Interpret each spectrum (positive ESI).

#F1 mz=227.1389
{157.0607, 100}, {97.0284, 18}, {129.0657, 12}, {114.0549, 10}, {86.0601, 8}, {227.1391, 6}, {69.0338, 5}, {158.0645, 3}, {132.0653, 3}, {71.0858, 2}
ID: Ion C11H19N2O3+, likely [M+H]+ of C11H18N2O3; structure open. Class: Azolidines. Retention time: 237 s.
Fragment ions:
  227.1391 precursor
  157.0607 C6H9N2O3+ (C5H10 lost)
  129.0657 C5H9N2O2+ (C6H10O lost)
  114.0549 C5H8NO2+
  97.0284 C5H5O2+
  86.0601 C4H8NO+
  69.0338 C4H5O+
Candidates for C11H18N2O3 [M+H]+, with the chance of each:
  30% pentobarbital, CCCC(C)C1(CC)C(=O)NC(=O)NC1=O
  6% 5-ethyl-5-pentan-3-yl-1,3-diazinane-2,4,6-trione, CCC(CC)C1(CC)C(=O)NC(=O)NC1=O
  6% Amobarbital, CCC1(CCC(C)C)C(=O)N=C(O)NC1=O
  5% 5-ethyl-1-pentan-2-yl-1,3-diazinane-2,4,6-trione, CCCC(C)N1C(=O)NC(=O)C(CC)C1=O
  53% not listed

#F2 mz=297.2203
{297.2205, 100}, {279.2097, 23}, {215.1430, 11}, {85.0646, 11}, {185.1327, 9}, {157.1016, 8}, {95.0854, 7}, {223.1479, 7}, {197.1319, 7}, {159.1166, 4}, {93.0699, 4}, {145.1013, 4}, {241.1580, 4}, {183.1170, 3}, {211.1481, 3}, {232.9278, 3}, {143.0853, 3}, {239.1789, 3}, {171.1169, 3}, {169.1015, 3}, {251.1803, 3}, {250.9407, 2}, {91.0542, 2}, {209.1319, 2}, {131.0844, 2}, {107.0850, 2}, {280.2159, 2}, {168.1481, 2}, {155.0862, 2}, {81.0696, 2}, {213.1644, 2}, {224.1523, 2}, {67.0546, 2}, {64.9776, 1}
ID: Ion formula C21H29O+; adduct and structure open. Class: Steroids and steroid derivatives. Retention time: 242 s.
Fragment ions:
  297.2205 precursor
  279.2097 C21H27+ (H2O lost)
  241.1580 C17H21O+ (C4H8 lost)
  239.1789 C18H23+ (C3H6O lost)
  223.1479 C17H19+ (C4H10O lost)
  215.1430 C15H19O+ (C6H10 lost)
  213.1644 C16H21+ (C5H8O lost)
  211.1481 C16H19+ (C5H10O lost)
  209.1319 C16H17+ (C5H12O lost)
  197.1319 C15H17+
  185.1327 C14H17+
  183.1170 C14H15+
  171.1169 C13H15+
  169.1015 C13H13+
  159.1166 C12H15+
  157.1016 C12H13+
  155.0862 C12H11+
  145.1013 C11H13+
  143.0853 C11H11+
  107.0850 C8H11+
  95.0854 C7H11+
  93.0699 C7H9+
  91.0542 C7H7+
  85.0646 C5H9O+
  81.0696 C6H9+
  67.0546 C5H7+

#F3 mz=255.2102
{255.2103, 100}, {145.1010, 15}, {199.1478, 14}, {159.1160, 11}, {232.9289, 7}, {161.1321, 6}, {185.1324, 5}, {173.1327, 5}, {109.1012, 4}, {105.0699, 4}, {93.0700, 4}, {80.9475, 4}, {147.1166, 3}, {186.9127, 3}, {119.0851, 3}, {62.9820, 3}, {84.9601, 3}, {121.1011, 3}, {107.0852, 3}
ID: Ion formula C19H27+; adduct and structure open. Retention time: 242 s.
Fragment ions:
  255.2103 precursor
  199.1478 C15H19+ (C4H8 lost)
  185.1324 C14H17+ (C5H10 lost)
  173.1327 C13H17+ (C6H10 lost)
  161.1321 C12H17+ (C7H10 lost)
  159.1160 C12H15+ (C7H12 lost)
  147.1166 C11H15+
  145.1010 C11H13+
  121.1011 C9H13+
  119.0851 C9H11+
  109.1012 C8H13+
  107.0852 C8H11+
  105.0699 C8H9+
  93.0700 C7H9+
Candidates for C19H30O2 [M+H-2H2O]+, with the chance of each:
  7% CC12C=CCC1C1C(O)CC3CC(O)CCC3(C)C1CC2
  5% CC12C=CC3C(CCC4CC(O)CCC43C)C1CCC2O
  3% Cetadiol, CC12CCC3C(CC=C4CC(O)CCC43C)C1CC(O)C2
  85% not listed

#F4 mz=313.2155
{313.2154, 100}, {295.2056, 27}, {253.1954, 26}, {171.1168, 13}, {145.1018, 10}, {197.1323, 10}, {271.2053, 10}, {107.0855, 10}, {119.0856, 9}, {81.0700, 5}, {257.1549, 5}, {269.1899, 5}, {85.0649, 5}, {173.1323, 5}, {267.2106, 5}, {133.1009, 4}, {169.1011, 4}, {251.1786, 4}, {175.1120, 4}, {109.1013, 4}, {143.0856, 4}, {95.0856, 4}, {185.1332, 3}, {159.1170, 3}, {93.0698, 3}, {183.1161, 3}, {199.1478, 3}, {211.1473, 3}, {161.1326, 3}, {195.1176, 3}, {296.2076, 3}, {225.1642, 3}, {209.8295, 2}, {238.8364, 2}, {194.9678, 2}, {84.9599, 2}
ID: Ion formula C21H29O2+; adduct and structure open. Retention time: 245 s.
Fragment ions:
  313.2154 precursor
  295.2056 C21H27O+ (H2O lost)
  271.2053 C19H27O+ (C2H2O lost)
  269.1899 C19H25O+ (C2H4O lost)
  267.2106 C20H27+ (CH2O2 lost)
  253.1954 C19H25+ (C2H4O2 lost)
  251.1786 C19H23+ (C2H6O2 lost)
  225.1642 C17H21+ (C4H8O2 lost)
  211.1473 C16H19+
  199.1478 C15H19+
  197.1323 C15H17+
  195.1176 C15H15+
  185.1332 C14H17+
  183.1161 C14H15+
  175.1120 C12H15O+
  173.1323 C13H17+
  171.1168 C13H15+
  169.1011 C13H13+
  161.1326 C12H17+
  159.1170 C12H15+
  145.1018 C11H13+
  143.0856 C11H11+
  133.1009 C10H13+
  119.0856 C9H11+
  109.1013 C8H13+
  107.0855 C8H11+
  95.0856 C7H11+
  93.0698 C7H9+
  85.0649 C5H9O+
  81.0700 C6H9+

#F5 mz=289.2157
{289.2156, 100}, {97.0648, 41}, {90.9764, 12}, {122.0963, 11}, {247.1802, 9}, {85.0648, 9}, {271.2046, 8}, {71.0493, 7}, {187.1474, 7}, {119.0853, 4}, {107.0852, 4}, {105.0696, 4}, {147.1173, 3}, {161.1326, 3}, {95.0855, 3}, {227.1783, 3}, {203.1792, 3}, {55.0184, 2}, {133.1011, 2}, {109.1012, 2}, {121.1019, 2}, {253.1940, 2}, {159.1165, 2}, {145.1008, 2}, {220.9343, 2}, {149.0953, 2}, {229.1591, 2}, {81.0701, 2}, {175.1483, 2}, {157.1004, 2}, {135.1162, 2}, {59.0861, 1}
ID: Ion formula C19H29O2+; adduct and structure open. Retention time: 245 s.
Fragment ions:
  289.2156 precursor
  271.2046 C19H27O+ (H2O lost)
  253.1940 C19H25+ (2 H2O lost)
  229.1591 C16H21O+ (C3H8O lost)
  227.1783 C17H23+ (C2H6O2 lost)
  203.1792 C15H23+ (C4H6O2 lost)
  187.1474 C14H19+
  175.1483 C13H19+
  161.1326 C12H17+
  159.1165 C12H15+
  157.1004 C12H13+
  149.0953 C10H13O+
  147.1173 C11H15+
  145.1008 C11H13+
  133.1011 C10H13+
  121.1019 C9H13+
  119.0853 C9H11+
  109.1012 C8H13+
  107.0852 C8H11+
  105.0696 C8H9+
  97.0648 C6H9O+
  95.0855 C7H11+
  85.0648 C5H9O+
  81.0701 C6H9+
  71.0493 C4H7O+
  55.0184 C3H3O+

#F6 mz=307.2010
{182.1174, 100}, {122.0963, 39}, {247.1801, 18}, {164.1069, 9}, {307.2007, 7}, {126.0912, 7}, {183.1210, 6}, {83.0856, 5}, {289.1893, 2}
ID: Ion formula probably C17H27N2O3+. Retention time: 246 s.
Fragment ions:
  307.2007 precursor
  247.1801 C15H23N2O+ (C2H4O2 lost)
  182.1174 C10H16NO2+
  164.1069 C10H14NO+
  126.0912 C7H12NO+
  122.0963 C8H12N+
  83.0856 C6H11+

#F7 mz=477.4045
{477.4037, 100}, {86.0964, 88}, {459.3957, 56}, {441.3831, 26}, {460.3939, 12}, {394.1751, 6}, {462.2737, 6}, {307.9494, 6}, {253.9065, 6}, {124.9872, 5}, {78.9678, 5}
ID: Ion C29H53N2O3+, likely [M+H]+ of C29H52N2O3; structure open. Class: Steroids and steroid derivatives. Retention time: 250 s.
Fragment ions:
  477.4037 precursor
  459.3957 C29H51N2O2+ (H2O lost)
  441.3831 C29H49N2O+ (2 H2O lost)
  86.0964 C5H12N+
Candidates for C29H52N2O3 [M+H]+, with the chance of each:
  10% CC(CCC(=O)NCCCCCN)C1CCC2C3CC(O)C4CC(O)CCC4(C)C3CCC12C (in silico)
  5% CC(CCC(=O)NCCCN(C)C)C1CCC2C3CCC4CC(O)CCC4(C)C3CC(O)C12C
  85% not listed

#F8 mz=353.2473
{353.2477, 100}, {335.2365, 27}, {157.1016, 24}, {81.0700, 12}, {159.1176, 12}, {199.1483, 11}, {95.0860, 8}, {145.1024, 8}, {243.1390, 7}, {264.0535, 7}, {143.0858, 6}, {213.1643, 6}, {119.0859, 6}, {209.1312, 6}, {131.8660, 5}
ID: Ion formula C24H33O2+; adduct and structure open. Retention time: 251 s.
Fragment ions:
  353.2477 precursor
  335.2365 C24H31O+ (H2O lost)
  213.1643 C16H21+
  199.1483 C15H19+
  159.1176 C12H15+
  157.1016 C12H13+
  143.0858 C11H11+
  119.0859 C9H11+
  95.0860 C7H11+
  81.0700 C6H9+

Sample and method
Sample origin: Rattus
Instrument: Q Exactive
Preparation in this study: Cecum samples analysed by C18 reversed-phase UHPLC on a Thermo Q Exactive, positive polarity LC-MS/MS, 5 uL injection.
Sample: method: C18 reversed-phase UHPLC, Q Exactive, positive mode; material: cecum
Dataset: SEED - Rat Cecum
Accession: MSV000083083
